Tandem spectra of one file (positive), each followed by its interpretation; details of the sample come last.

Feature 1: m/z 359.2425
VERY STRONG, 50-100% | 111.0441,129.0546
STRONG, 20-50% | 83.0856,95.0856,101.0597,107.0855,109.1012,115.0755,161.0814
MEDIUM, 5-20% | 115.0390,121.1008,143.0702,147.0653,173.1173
C19H35O6+; most likely C19H34O6 as [M+H]+. No structure assigned. Class: Fatty Acyls. RT = 10.7 min.
Peaks: m/z 173.1173 C9H17O3+ (loss of C10H18O3); m/z 161.0814 C7H13O4+ (loss of C12H22O2); m/z 147.0653 C6H11O4+; m/z 143.0702 C7H11O3+; m/z 129.0546 C6H9O3+; m/z 121.1008 C9H13+; m/z 115.0755 C6H11O2+; m/z 115.0390 C5H7O3+; m/z 111.0441 C6H7O2+; m/z 109.1012 C8H13+; m/z 107.0855 C8H11+; m/z 101.0597 C5H9O2+; m/z 95.0856 C7H11+; m/z 83.0856 C6H11+

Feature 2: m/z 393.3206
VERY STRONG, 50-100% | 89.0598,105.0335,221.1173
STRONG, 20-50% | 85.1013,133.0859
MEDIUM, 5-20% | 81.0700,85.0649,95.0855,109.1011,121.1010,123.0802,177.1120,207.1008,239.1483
Ion formula C21H45O6+; adduct and structure open. This ion alone may not settle the call. RT = 10.7 min.
Peaks: m/z 239.1483 C10H23O6+ (loss of C11H22); m/z 123.0802 C8H11O+; m/z 121.1010 C9H13+; m/z 109.1011 C8H13+; m/z 105.0335 C7H5O+; m/z 95.0855 C7H11+; m/z 85.1013 C6H13+; m/z 85.0649 C5H9O+; m/z 81.0700 C6H9+

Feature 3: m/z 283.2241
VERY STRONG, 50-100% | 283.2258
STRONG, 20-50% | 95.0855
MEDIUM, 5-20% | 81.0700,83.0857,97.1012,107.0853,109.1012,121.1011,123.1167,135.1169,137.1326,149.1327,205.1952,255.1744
C15H32NaO3+; most likely C15H32O3 as [M+Na]+. No structure assigned. This ion alone may not settle the call. RT = 10.7 min.
Peaks: m/z 283.2258 C15H32NaO3+ precursor; m/z 205.1952 C15H25+ (loss of H7NaO3); m/z 149.1327 C11H17+ (loss of C4H15NaO3); m/z 137.1326 C10H17+ (loss of C5H15NaO3); m/z 135.1169 C10H15+ (loss of C5H17NaO3); m/z 123.1167 C9H15+ (loss of C6H17NaO3); m/z 121.1011 C9H13+ (loss of C6H19NaO3); m/z 109.1012 C8H13+ (loss of C7H19NaO3); m/z 107.0853 C8H11+ (loss of C7H21NaO3); m/z 97.1012 C7H13+ (loss of C8H19NaO3); m/z 95.0855 C7H11+ (loss of C8H21NaO3); m/z 83.0857 C6H11+; m/z 81.0700 C6H9+

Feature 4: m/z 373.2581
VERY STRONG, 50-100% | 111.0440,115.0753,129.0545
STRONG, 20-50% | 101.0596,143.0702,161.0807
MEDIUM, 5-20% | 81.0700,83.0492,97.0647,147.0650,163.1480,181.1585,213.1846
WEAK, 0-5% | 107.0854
C20H37O6+; most likely C20H36O6 as [M+H]+. No structure assigned. Class: Fatty Acyls. RT = 10.8 min.
Peaks: m/z 213.1846 C13H25O2+ (loss of C7H12O4); m/z 181.1585 C12H21O+ (loss of C8H16O5); m/z 163.1480 C12H19+; m/z 161.0807 C7H13O4+; m/z 147.0650 C6H11O4+; m/z 143.0702 C7H11O3+; m/z 129.0545 C6H9O3+; m/z 115.0753 C6H11O2+; m/z 111.0440 C6H7O2+; m/z 107.0854 C8H11+; m/z 101.0596 C5H9O2+; m/z 97.0647 C6H9O+; m/z 83.0492 C5H7O+; m/z 81.0700 C6H9+

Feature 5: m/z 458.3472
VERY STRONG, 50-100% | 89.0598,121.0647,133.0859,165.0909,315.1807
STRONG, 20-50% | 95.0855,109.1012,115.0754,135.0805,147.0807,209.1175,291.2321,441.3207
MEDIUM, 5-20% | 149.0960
Ion formula C25H48NO6+; adduct and structure open. Class: Benzene and substituted derivatives. RT = 10.9 min.
Peaks: m/z 441.3207 C25H45O6+ (loss of NH3); m/z 315.1807 C16H27O6+ (loss of C9H21N); m/z 209.1175 C12H17O3+; m/z 165.0909 C10H13O2+; m/z 149.0960 C10H13O+; m/z 147.0807 C10H11O+; m/z 135.0805 C9H11O+; m/z 121.0647 C8H9O+; m/z 115.0754 C6H11O2+; m/z 109.1012 C8H13+; m/z 95.0855 C7H11+

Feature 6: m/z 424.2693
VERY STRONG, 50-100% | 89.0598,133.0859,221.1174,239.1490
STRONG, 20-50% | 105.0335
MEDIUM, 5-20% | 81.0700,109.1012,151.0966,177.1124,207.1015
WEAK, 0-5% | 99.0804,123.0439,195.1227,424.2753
Tentative composition C23H38NO6+. RT = 10.9 min.
Peaks: m/z 239.1490 C10H23O6+ (loss of C13H15N); m/z 221.1174 C13H17O3+; m/z 207.1015 C12H15O3+; m/z 195.1227 C8H19O5+; m/z 151.0966 C6H15O4+; m/z 123.0439 C7H7O2+; m/z 109.1012 C8H13+; m/z 105.0335 C7H5O+; m/z 99.0804 C6H11O+; m/z 81.0700 C6H9+

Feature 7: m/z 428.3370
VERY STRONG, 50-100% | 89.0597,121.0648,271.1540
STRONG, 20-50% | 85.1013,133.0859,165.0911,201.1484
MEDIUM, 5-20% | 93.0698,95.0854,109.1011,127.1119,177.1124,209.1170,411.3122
C24H46NO5+; most likely C24H42O5 as [M+NH4]+. No structure assigned. RT = 10.9 min.
Peaks: m/z 271.1540 C14H23O5+ (loss of C10H23N); m/z 209.1170 C12H17O3+; m/z 201.1484 C11H21O3+; m/z 165.0911 C10H13O2+; m/z 127.1119 C8H15O+; m/z 121.0648 C8H9O+; m/z 109.1011 C8H13+; m/z 95.0854 C7H11+; m/z 93.0698 C7H9+; m/z 85.1013 C6H13+

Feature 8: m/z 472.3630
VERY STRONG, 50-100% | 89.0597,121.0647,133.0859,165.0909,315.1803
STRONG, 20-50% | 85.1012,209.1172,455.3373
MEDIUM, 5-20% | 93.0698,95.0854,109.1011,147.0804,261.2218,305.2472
Ion formula C26H50NO6+; adduct and structure open. Class: Benzene and substituted derivatives. RT = 10.9 min.
Peaks: m/z 455.3373 C26H47O6+ (loss of NH3); m/z 315.1803 C16H27O6+ (loss of C10H23N); m/z 209.1172 C12H17O3+; m/z 165.0909 C10H13O2+; m/z 147.0804 C10H11O+; m/z 121.0647 C8H9O+; m/z 109.1011 C8H13+; m/z 95.0854 C7H11+; m/z 93.0698 C7H9+; m/z 85.1012 C6H13+

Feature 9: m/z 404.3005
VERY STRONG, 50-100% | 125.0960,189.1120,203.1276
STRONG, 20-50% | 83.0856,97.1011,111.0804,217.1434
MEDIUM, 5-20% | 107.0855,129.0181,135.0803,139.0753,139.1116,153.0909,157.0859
Ion formula C21H42NO6+; adduct and structure open. RT = 10.9 min.
Peaks: m/z 217.1434 C11H21O4+ (loss of C10H21NO2); m/z 203.1276 C10H19O4+; m/z 189.1120 C9H17O4+; m/z 157.0859 C8H13O3+; m/z 153.0909 C9H13O2+; m/z 139.1116 C9H15O+; m/z 139.0753 C8H11O2+; m/z 135.0803 C9H11O+; m/z 129.0181 C5H5O4+; m/z 125.0960 C8H13O+; m/z 111.0804 C7H11O+; m/z 107.0855 C8H11+; m/z 97.1011 C7H13+; m/z 83.0856 C6H11+

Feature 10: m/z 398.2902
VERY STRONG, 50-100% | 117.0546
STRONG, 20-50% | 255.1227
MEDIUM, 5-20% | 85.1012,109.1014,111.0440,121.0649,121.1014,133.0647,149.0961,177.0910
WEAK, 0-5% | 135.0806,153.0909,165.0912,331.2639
Ion formula C22H40NO5+; adduct and structure open. RT = 11.1 min.
Peaks: m/z 255.1227 C13H19O5+ (loss of C9H21N); m/z 177.0910 C11H13O2+; m/z 165.0912 C10H13O2+; m/z 153.0909 C9H13O2+; m/z 149.0961 C10H13O+; m/z 135.0806 C9H11O+; m/z 133.0647 C9H9O+; m/z 121.1014 C9H13+; m/z 121.0649 C8H9O+; m/z 117.0546 C5H9O3+; m/z 111.0440 C6H7O2+; m/z 109.1014 C8H13+; m/z 85.1012 C6H13+

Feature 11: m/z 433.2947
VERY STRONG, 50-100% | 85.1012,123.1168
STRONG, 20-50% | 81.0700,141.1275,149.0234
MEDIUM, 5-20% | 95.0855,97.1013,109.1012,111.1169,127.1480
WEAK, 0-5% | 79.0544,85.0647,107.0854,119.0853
Tentative composition C26H41O5+. Class: Benzene and substituted derivatives. RT = 11.4 min.
Peaks: m/z 149.0234 C8H5O3+; m/z 141.1275 C9H17O+; m/z 127.1480 C9H19+; m/z 123.1168 C9H15+; m/z 119.0853 C9H11+; m/z 111.1169 C8H15+; m/z 109.1012 C8H13+; m/z 107.0854 C8H11+; m/z 97.1013 C7H13+; m/z 95.0855 C7H11+; m/z 85.1012 C6H13+; m/z 85.0647 C5H9O+; m/z 81.0700 C6H9+

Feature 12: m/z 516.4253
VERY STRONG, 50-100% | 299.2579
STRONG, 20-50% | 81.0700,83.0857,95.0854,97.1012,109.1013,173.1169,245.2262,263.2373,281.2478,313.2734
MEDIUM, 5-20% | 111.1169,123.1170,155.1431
C29H58NO6+; most likely C29H54O6 as [M+NH4]+. No structure assigned. RT = 12.5 min.
Peaks: m/z 313.2734 C19H37O3+; m/z 299.2579 C18H35O3+; m/z 281.2478 C18H33O2+; m/z 263.2373 C18H31O+; m/z 245.2262 C18H29+; m/z 173.1169 C9H17O3+; m/z 155.1431 C10H19O+; m/z 123.1170 C9H15+; m/z 111.1169 C8H15+; m/z 109.1013 C8H13+; m/z 97.1012 C7H13+; m/z 95.0854 C7H11+; m/z 83.0857 C6H11+; m/z 81.0700 C6H9+

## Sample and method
Source given for the study: environmental samples
MS platform: Q Exactive
Study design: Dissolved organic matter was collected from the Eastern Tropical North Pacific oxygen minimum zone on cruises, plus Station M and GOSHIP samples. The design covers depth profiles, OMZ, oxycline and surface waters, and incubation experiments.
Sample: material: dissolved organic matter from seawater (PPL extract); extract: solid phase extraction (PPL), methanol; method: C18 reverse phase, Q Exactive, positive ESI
Project: Lab ETNP 2017 and 2018
Accession: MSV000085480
